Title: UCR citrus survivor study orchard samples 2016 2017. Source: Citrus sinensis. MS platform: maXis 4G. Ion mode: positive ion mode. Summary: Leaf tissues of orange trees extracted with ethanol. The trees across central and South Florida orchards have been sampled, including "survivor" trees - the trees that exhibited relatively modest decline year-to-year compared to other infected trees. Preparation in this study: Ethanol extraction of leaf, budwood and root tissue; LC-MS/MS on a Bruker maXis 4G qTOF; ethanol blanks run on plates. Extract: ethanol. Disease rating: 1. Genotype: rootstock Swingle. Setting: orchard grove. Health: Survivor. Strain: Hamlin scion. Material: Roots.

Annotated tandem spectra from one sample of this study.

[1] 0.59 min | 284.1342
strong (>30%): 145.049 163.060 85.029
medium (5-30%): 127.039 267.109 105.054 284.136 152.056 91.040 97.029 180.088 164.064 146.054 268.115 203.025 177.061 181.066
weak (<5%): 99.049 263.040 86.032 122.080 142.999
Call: Ion C10H22NO8+, likely [M+NH4]+ of C10H18O8; structure open. (p = 0.98)

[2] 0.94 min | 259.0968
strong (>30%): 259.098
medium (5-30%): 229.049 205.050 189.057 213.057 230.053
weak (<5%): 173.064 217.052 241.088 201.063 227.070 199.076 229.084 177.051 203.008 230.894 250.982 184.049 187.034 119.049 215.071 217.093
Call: The ion is C15H15O4+. (p = 1.00).
Ranked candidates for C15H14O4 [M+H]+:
  5-Methoxyseselin, COc1cc2c(c3oc(=O)ccc13)C=CC(C)(C)O2 0.10
  4-methoxy-8,8-dimethylpyrano[2,3-f]chromen-2-one, COc1cc(=O)oc2c3c(ccc12)OC(C)(C)C=C3 0.08
  Luvangetin, COc1c2c(cc3ccc(=O)oc13)C=CC(C)(C)O2 0.05
  Alloxanthoxyletin, COc1cc2oc(=O)ccc2c2c1C=CC(C)(C)O2 0.04
  Xanthoxyletin, COc1c2c(cc3oc(=O)ccc13)OC(C)(C)C=C2 0.03
  other 0.70

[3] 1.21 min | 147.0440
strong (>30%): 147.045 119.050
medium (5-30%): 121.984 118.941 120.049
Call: The ion is C9H7O2+. (p = 0.98)

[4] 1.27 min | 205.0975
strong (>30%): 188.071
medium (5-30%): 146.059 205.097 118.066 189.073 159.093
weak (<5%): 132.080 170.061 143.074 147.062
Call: Putatively Tryptophan (C11H12N2O2, [M+H]+): NC(Cc1c[nH]c2ccccc12)C(=O)O Alternative with the same formula: O=C(O)CNCc1c[nH]c2ccccc12. Compound class: Organoheterocyclic compounds > Indoles and derivatives.

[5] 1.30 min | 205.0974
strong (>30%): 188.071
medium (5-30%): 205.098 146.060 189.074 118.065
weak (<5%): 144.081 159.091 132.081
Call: Tryptophan, C11H12N2O2, [M+H]+, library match (level 2). SMILES c1ccc2c(CC(N)C(=O)O)c[nH]c2c1 Could also be O=C(O)CNCc1c[nH]c2ccccc12.

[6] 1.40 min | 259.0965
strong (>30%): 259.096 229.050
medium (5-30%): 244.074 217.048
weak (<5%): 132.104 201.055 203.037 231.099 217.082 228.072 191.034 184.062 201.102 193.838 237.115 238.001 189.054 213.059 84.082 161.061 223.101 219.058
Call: The ion is C15H15O4+. (p = 1.00).
Ranked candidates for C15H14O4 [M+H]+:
  Alloxanthoxyletin, COc1cc2oc(=O)ccc2c2c1C=CC(C)(C)O2 0.14
  5-Methoxyseselin, COc1cc2c(c3oc(=O)ccc13)C=CC(C)(C)O2 0.10
  Luvangetin, COc1c2c(cc3ccc(=O)oc13)C=CC(C)(C)O2 0.05
  4-methoxy-8,8-dimethylpyrano[2,3-f]chromen-2-one, COc1cc(=O)oc2c3c(ccc12)OC(C)(C)C=C3 0.04
  5-methoxy-2,2-dimethylpyrano[3,2-h]chromen-9-one, COc1cc2ccc(=O)oc2c2c1C=CC(C)(C)O2 0.04
  other 0.63

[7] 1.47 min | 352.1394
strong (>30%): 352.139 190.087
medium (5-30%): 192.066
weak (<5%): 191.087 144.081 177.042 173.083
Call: Ion C17H22NO7+, likely [M+H]+ of C17H21NO7; structure open. Class: Quinolines and derivatives. (p = 0.96).
Ranked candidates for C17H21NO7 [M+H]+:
  Cn1c(=O)cc(COC2OC(CO)C(O)C(O)C2O)c2ccccc21 (in silico) 0.09
  Cn1c(COC2OC(CO)C(O)C(O)C2O)cc(=O)c2ccccc21 (in silico) 0.08
  other 0.83

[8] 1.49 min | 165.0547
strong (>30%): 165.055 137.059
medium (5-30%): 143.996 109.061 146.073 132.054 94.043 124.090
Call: The ion is C9H9O3+. (p = 1.00)

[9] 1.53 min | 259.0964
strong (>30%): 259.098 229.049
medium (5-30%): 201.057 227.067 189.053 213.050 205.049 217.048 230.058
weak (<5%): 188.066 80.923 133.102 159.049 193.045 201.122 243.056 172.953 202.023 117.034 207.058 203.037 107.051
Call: The ion is C15H15O4+. (p = 0.99).
Ranked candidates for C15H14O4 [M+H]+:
  Xanthoxyletin, COc1c2c(cc3oc(=O)ccc13)OC(C)(C)C=C2 0.25
  5-Methoxyseselin, COc1cc2c(c3oc(=O)ccc13)C=CC(C)(C)O2 0.13
  Alloxanthoxyletin, COc1cc2oc(=O)ccc2c2c1C=CC(C)(C)O2 0.10
  4-methoxy-8,8-dimethylpyrano[2,3-f]chromen-2-one, COc1cc(=O)oc2c3c(ccc12)OC(C)(C)C=C3 0.08
  5-methoxy-2,2-dimethylpyrano[3,2-h]chromen-9-one, COc1cc2ccc(=O)oc2c2c1C=CC(C)(C)O2 0.07
  other 0.37

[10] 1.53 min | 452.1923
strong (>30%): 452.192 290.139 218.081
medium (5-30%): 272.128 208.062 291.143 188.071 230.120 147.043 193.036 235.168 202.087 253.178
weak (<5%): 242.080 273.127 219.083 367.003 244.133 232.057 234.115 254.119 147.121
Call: Ion C22H30NO9+, likely [M+H]+ of C22H29NO9; structure open. Class: Quinolines and derivatives. (p = 0.93)

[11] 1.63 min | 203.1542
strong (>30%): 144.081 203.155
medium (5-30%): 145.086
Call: The ion is C13H19N2+. Class: Indoles and derivatives. (p = 1.00).
Ranked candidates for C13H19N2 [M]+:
  N,N,N-trimethyltryptamine, C[N+](C)(C)CCc1c[nH]c2ccccc12 0.30
  other 0.70

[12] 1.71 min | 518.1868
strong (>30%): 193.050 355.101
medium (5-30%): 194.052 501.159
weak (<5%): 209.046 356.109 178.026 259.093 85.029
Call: Ion C22H32NO13+, likely [M+NH4]+ of C22H28O13; structure open. (p = 0.97).
Ranked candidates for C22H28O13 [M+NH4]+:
  COc1cc2ccc(=O)oc2cc1OC1OC(COC2OC(C)C(O)C(O)C2O)C(O)C(O)C1O 0.19
  COc1cc2oc(=O)ccc2cc1OC1OC(COC2OC(C)C(O)C(O)C2O)C(O)C(O)C1O (in silico) 0.03
  other 0.78

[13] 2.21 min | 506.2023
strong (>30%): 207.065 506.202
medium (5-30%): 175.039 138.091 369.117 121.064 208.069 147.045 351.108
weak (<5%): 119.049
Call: Ion C25H32NO10+, likely [M+H]+ of C25H31NO10; structure open. (p = 0.98).
Ranked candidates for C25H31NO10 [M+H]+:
  COc1cc(C=CC(=O)OCC2OC(Oc3ccc(CCN)cc3)C(O)C(O)C2O)cc(OC)c1O (in silico) 0.19
  other 0.81

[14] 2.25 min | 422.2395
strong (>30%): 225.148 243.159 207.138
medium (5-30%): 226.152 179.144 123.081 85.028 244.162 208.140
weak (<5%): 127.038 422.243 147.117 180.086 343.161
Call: Ion C19H36NO9+, likely [M+NH4]+ of C19H32O9; structure open. (p = 0.95)

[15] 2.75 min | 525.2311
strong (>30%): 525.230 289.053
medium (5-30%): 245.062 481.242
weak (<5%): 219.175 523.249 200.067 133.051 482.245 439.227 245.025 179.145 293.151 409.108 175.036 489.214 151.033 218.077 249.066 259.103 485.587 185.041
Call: The ion is C24H38NaO11+. (p = 0.95)

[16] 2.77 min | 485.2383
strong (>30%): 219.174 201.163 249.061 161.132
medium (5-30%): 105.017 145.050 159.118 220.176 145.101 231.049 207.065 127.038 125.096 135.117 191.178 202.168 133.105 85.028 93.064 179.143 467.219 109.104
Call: The ion is C24H37O10+. Class: Prenol lipids. (p = 0.99)

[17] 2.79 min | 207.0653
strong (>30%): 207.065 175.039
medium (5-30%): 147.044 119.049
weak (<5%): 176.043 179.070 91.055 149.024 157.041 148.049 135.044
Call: The ion is C11H11O4+. Class: Cinnamic acids and derivatives. (p = 1.00)

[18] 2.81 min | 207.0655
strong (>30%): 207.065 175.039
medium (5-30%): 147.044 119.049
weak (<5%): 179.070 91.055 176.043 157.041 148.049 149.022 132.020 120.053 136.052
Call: The ion is C11H11O4+. Class: Cinnamic acids and derivatives. (p = 1.00)

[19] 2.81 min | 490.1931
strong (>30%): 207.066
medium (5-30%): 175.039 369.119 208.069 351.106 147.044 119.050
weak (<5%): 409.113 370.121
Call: Ion C21H32NO12+, likely [M+NH4]+ of C21H28O12; structure open. Class: Cinnamic acids and derivatives. (p = 0.99).
Ranked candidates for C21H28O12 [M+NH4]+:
  COc1cc(C=CC(=O)OCC2OC(OC(C)(C)C(=O)O)C(O)C(O)C2O)cc(OC)c1O 0.43
  other 0.57

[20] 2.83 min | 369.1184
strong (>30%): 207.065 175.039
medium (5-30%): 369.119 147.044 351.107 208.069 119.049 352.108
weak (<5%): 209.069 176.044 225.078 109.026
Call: The ion is C17H21O9+. Class: Cinnamic acids and derivatives. (p = 1.00)

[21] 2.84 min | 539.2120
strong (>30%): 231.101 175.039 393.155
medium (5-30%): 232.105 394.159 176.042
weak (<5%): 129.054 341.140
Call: Ion C26H35O12+, likely [M+H]+ of C26H34O12; structure open. Class: Coumarins and derivatives. (p = 0.96).
Ranked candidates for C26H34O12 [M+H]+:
  CC(C)=CCc1c(OC2OC(COC3OC(C)C(O)C(O)C3O)C(O)C(O)C2O)ccc2ccc(=O)oc12 (in silico) 0.18
  other 0.82

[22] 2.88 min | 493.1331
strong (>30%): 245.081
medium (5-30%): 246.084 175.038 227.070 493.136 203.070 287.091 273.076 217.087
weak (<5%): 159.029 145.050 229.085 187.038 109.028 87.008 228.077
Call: The ion is C23H25O12+. (p = 0.99)

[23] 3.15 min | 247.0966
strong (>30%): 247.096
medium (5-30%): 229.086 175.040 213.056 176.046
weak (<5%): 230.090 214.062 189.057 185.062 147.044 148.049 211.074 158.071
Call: Neutral formula C14H14O4 ([M+H]+); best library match Marmesin, SMILES CC(C)(O)C1Cc2cc3ccc(=O)oc3cc2O1. Ambiguous: Aegelinol (CC1(C)Oc2cc3oc(=O)ccc3cc2CC1O) fits too.

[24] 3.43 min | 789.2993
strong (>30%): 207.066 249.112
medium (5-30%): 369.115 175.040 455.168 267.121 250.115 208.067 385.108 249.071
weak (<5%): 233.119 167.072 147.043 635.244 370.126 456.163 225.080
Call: Ion C39H49O17+, likely [M+H]+ of C39H48O17; structure open. (p = 0.97).
Ranked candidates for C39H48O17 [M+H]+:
  COc1cc(C=CC(=O)OCC2OC(OCC3C(CO)Cc4cc(OC)c(O)c(OC)c4C3c3cc(OC)c(O)c(OC)c3)C(O)C(O)C2O)cc(OC)c1O 0.48
  COc1cc(C=CC(=O)OCC2OC(OCC3C(Cc4cc(OC)c(O)c(OC)c4)COC3c3cc(OC)c(O)c(OC)c3)C(O)C(O)C2O)cc(OC)c1O 0.06
  COc1cc(C=CC(=O)OCC2OC(OCC3C(OC)Cc4cc(OC)c(O)c(OC)c4C3c3cc(OC)c(O)c(OC)c3)C(O)C(O)C2O)cc(OC)c1O 0.06
  other 0.40

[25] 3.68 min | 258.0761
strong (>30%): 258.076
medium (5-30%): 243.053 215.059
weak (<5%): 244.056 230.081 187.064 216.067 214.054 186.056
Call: Ion C14H12NO4+, likely [M+H]+ of C14H11NO4; structure open. (p = 0.91)
